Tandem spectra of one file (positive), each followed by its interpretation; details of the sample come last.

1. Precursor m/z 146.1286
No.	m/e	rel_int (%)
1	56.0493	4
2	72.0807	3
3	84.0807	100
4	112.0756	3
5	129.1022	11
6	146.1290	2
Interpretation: Ion formula C6H16N3O+; adduct and structure open. RT = 15.3 min Energy setting: 50.
Fragment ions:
56.0493 C3H6N+ loss of C3H10N2O
84.0807 C5H10N+ loss of CH6N2O
129.1022 C6H13N2O+ loss of NH3
146.1290 precursor

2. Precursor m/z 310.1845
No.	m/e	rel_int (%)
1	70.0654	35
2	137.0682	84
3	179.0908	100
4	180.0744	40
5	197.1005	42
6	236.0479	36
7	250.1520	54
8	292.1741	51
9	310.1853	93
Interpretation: Ion C12H25N5NaO3+, likely [M+Na]+ of C12H25N5O3; structure open. RT = 10.7 min Energy setting: 50.
Fragment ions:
70.0654 C4H8N+
137.0682 C5H10N2NaO+
179.0908 C6H12N4NaO+
180.0744 C6H11N3NaO2+
197.1005 C6H14N4NaO2+
250.1520 C11H21N3NaO2+ loss of CH4N2O
292.1741 C12H23N5NaO2+ loss of H2O
310.1853 precursor

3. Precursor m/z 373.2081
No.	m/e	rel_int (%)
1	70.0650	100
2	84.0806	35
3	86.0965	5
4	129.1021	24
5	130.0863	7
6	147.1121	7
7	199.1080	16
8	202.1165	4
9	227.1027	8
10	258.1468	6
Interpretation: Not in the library, but it fragments like PyroGlu-Pro-Lys (NCCCCC(NC(=O)C1CCCN1C(=O)C1CCC(=O)N1)C(=O)O) offset by +18.0106 = +H2O. That gives C16H29N4O6+. Likely change: water added: a hydrated form, or a less dehydrated ion of the same compound. The formula is firmer than the structure. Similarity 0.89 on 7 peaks. RT = 13.3 min Energy setting: 50.
Fragment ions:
70.0650 C4H8N+
84.0806 C5H10N+
129.1021 C6H13N2O+
130.0863 C6H12NO2+
147.1121 C6H15N2O2+
199.1080 C9H15N2O3+
227.1027 C10H15N2O4+

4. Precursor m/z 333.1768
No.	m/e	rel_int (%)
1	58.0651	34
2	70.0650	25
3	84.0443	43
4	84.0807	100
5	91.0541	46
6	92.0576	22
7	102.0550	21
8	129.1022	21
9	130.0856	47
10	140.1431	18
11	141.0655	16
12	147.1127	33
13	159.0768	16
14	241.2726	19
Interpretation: Ion C13H25N4O6+, likely [M+H]+ of C13H24N4O6; structure open. Likely class: Polypeptides. RT = 14.4 min Energy setting: 50.
Fragment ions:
58.0651 C3H8N+
70.0650 C4H8N+
84.0443 C4H6NO+
84.0807 C5H10N+
91.0541 C7H7+
102.0550 C4H8NO2+
129.1022 C6H13N2O+
130.0856 C6H12NO2+
140.1431 C9H18N+
141.0655 C6H9N2O2+
147.1127 C6H15N2O2+
159.0768 C6H11N2O3+

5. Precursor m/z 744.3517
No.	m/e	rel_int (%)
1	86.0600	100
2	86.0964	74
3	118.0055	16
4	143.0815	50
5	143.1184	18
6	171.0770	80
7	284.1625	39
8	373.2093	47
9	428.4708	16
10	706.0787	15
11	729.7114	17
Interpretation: Ion C39H47FN7O7+; neutral C39H46FN7O7, RDBE 20; structure open. RT = 10.9 min Energy setting: 50.
Fragment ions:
86.0600 C4H8NO+
86.0964 C5H12N+
143.0815 C6H11N2O2+
143.1184 C7H15N2O+
373.2093 C13H30FN4O7+

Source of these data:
Organism: Escherichia coli
Acquired on: Thermo Orbitrap Exploris 240
Run details: time: 4 h; strain: clinical isolate; dose: 4x MIC; material: culture supernatant
Title: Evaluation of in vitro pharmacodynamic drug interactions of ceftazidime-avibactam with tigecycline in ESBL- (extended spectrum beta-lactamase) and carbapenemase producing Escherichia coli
